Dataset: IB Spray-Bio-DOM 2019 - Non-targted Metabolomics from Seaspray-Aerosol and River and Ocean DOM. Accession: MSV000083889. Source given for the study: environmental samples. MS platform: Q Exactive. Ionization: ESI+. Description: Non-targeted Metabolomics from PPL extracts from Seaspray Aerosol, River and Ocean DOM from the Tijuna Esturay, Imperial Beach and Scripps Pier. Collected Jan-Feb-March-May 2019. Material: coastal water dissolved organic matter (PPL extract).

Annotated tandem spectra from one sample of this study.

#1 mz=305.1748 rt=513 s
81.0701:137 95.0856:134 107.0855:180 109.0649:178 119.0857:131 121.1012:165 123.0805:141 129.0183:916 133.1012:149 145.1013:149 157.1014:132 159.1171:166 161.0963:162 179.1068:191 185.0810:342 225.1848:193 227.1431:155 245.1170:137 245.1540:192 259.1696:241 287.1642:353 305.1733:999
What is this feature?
Ion formula C18H25O4+; adduct and structure open. Confidence 1.00.

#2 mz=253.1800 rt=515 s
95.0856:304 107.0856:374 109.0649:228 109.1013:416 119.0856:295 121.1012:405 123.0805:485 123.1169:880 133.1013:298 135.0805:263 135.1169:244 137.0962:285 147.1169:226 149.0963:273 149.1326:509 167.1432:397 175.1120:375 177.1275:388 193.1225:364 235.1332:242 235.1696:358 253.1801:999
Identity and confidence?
Assigned ions: 149.1326 C11H17+, 123.1169 C9H15+, 123.0805 C8H11O+, 109.1013 C8H13+. Ion formula C15H25O3+; adduct and structure open. Confidence 1.00.

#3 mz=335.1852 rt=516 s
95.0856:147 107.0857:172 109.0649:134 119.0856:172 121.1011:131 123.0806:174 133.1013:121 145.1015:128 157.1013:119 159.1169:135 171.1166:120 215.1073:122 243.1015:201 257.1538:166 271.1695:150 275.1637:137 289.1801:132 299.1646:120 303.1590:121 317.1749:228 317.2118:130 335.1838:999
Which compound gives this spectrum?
Assigned ions: 317.1749 C19H25O4+, 123.0806 C8H11O+. Ion formula C19H27O5+; adduct and structure open. Confidence 1.00.

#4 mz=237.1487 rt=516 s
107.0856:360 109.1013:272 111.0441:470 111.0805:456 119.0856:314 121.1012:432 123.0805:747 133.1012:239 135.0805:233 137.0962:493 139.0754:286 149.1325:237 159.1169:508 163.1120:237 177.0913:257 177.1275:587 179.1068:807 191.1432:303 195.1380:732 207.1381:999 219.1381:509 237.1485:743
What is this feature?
Peaks explained: 219.1381 C14H19O2+, 207.1381 C13H19O2+, 195.1380 C12H19O2+, 179.1068 C11H15O2+, 177.1275 C12H17O+, 123.0805 C8H11O+. Ion formula C14H21O3+; adduct and structure open. Confidence 1.00.
Structure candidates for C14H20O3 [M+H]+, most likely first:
  CC(=O)C=C(C)C12OOC(C=C1C)CC2(C)C, p=0.19
  CC(=O)C=C(C)C12OC1(C)C1OC1CC2(C)C, p=0.05
  not listed, p=0.76

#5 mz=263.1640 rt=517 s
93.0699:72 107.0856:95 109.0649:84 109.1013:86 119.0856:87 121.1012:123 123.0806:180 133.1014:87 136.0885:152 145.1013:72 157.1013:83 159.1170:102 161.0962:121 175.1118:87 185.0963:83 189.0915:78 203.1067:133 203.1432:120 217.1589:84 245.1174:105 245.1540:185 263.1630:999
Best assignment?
Fragments: 245.1540 C16H21O2+, 203.1067 C13H15O2+, 123.0806 C8H11O+, 121.1012 C9H13+. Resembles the [M+H]+ spectrum of parthenolide (C=C1C(=O)OC2C1CCC(C)=CCCC1(C)OC21, m/z 249.1485); the precursor differs by +CH2. Ion C16H23O3+, neutral C16H22O3. Treat the relationship as a lead only.

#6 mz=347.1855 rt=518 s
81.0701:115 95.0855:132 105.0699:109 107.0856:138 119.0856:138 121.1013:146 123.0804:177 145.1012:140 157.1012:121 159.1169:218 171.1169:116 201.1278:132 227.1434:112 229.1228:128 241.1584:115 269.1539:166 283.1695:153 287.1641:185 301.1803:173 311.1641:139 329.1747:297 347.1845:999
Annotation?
Fragment formulas: 329.1747 C20H25O4+, 159.1169 C12H15+. Ion formula C20H27O5+; adduct and structure open. Confidence 1.00.

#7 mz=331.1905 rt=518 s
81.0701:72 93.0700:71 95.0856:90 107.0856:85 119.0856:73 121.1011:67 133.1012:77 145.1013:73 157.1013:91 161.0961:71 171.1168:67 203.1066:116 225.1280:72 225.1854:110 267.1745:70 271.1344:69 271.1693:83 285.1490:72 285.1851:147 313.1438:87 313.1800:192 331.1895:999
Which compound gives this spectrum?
Assigned ions: 313.1800 C20H25O3+, 285.1851 C19H25O2+, 203.1066 C13H15O2+, 157.1013 C12H13+. Ion formula C20H27O4+; adduct and structure open. Confidence 0.98.

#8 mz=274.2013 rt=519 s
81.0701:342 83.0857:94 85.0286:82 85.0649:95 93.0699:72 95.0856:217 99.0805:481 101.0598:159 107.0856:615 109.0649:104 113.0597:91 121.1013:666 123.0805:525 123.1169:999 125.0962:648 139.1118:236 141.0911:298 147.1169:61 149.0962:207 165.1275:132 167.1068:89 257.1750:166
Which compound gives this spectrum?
Assigned ions: 125.0962 C8H13O+, 123.1169 C9H15+, 121.1013 C9H13+. Ion formula C14H28NO4+; adduct and structure open. Confidence 0.99.

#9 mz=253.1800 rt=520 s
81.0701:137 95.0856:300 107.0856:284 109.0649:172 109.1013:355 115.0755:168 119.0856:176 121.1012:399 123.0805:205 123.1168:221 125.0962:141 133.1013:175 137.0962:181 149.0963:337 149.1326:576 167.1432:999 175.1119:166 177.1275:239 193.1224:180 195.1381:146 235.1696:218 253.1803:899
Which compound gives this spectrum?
Fragment formulas: 167.1432 C11H19O+, 149.1326 C11H17+, 121.1012 C9H13+. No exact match. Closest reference: Dihydroartemisinin, CC1CCC2C(C)C(O)OC3OC4(C)CCC1C32OO4 ([M+H-2H2O]+ 249.1485), shifted by +4.0313 (+H4). That gives C15H25O3+. Treat the relationship as a lead only.

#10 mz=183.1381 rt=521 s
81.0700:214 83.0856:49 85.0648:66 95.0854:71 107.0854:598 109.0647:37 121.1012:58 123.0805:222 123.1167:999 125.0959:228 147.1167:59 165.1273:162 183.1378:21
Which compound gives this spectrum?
Assigned ions: 125.0959 C8H13O+, 123.1167 C9H15+, 123.0805 C8H11O+, 107.0854 C8H11+. Ion formula C11H19O2+; adduct and structure open. Confidence 1.00.

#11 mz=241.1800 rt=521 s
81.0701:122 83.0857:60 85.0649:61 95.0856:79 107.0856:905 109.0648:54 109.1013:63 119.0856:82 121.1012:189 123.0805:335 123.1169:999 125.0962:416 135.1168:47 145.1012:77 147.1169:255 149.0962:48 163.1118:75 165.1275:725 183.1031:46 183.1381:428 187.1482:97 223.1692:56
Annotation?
Fragments: 123.1169 C9H15+, 107.0856 C8H11+. Ion formula C14H25O3+; adduct and structure open. Confidence 1.00.

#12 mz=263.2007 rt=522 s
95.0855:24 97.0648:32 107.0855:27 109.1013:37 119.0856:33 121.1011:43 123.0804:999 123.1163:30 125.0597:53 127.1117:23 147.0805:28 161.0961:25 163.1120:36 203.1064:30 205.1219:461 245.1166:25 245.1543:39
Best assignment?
Peaks explained: 205.1219 C13H17O2+, 125.0597 C7H9O2+, 123.0804 C8H11O+. Ion formula C17H27O2+; adduct and structure open. Confidence 0.94.

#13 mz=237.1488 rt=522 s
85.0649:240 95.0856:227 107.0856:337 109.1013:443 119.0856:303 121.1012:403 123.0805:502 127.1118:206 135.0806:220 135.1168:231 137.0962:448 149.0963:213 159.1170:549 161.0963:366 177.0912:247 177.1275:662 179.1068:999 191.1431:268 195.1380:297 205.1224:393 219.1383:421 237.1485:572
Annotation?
Assigned ions: 179.1068 C11H15O2+, 177.1275 C12H17O+. Ion formula C14H21O3+; adduct and structure open. Confidence 1.00.
Structure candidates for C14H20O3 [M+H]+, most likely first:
  CC(=O)C=C(C)C12OOC(C=C1C)CC2(C)C, p=0.19
  CC(=O)C=C(C)C12OC1(C)C1OC1CC2(C)C, p=0.05
  not listed, p=0.76

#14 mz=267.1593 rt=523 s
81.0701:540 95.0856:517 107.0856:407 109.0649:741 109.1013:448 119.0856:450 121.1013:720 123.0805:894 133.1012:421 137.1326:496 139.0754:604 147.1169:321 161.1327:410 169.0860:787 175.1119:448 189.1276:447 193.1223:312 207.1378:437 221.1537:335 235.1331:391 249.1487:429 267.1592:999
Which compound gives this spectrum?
Assigned ions: 169.0860 C9H13O3+, 139.0754 C8H11O2+, 123.0805 C8H11O+, 121.1013 C9H13+, 109.0649 C7H9O+, 81.0701 C6H9+. Ion formula C15H23O4+; adduct and structure open. Confidence 1.00.
Structure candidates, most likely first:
  Dihydroartemisinin, CC1CCC2C(C)C(O)OC3OC4(C)CCC1C32OO4 as [M+H-H2O]+, p=0.29
  COC1=C(C)C(=O)OC1CC(C)=CCCC(C)C=O as [M+H]+, p=0.05
  Deoxyartemisinin, CC1CCC2C(C)C(=O)OC3OC4(C)CCC1C32O4 as [M+H]+, p=0.05
  not listed, p=0.61

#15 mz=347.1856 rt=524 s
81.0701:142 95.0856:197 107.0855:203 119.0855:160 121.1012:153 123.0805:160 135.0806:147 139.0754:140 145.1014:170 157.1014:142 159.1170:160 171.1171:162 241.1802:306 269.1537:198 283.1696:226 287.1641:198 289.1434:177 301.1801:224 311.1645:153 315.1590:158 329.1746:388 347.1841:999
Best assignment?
Main product ions: 329.1746 C20H25O4+, 301.1801 C19H25O3+, 283.1696 C19H23O2+. Ion formula C20H27O5+; adduct and structure open. Confidence 1.00.

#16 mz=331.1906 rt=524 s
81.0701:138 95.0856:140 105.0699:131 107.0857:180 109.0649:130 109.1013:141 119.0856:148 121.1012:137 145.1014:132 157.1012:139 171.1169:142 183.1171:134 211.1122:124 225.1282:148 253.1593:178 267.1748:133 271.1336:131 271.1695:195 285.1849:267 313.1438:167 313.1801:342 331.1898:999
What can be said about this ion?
Main product ions: 313.1801 C20H25O3+, 285.1849 C19H25O2+, 271.1695 C18H23O2+. Ion formula C20H27O4+; adduct and structure open. Confidence 1.00.

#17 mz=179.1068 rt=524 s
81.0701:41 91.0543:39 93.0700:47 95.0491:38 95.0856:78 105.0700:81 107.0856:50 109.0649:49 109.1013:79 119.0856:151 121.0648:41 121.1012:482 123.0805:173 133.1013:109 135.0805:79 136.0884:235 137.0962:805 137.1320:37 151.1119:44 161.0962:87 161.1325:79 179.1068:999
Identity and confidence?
Fragments: 137.0962 C9H13O+, 121.1012 C9H13+. Ion formula C11H15O2+; adduct and structure open. Confidence 1.00.

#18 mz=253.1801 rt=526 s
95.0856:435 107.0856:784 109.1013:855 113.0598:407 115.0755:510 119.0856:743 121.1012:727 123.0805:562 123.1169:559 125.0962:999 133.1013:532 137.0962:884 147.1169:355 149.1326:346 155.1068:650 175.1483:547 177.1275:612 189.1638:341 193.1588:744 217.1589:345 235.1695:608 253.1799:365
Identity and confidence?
Ion formula C15H25O3+; adduct and structure open. Confidence 1.00.

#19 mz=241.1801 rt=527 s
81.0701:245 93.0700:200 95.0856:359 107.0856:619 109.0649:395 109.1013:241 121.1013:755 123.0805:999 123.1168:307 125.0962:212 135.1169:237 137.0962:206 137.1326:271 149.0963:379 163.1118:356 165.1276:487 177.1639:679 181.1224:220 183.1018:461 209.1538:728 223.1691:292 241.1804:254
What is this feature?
Main product ions: 123.0805 C8H11O+, 121.1013 C9H13+. Ion formula C14H25O3+; adduct and structure open. Confidence 0.98.

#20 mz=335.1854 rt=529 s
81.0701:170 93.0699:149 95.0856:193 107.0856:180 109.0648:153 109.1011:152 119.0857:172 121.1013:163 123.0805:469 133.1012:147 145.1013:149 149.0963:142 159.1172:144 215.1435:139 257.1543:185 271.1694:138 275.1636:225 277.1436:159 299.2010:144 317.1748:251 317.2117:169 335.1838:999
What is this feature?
Assigned ions: 317.1748 C19H25O4+, 275.1636 C17H23O3+, 123.0805 C8H11O+. Ion formula C19H27O5+; adduct and structure open. Confidence 1.00.
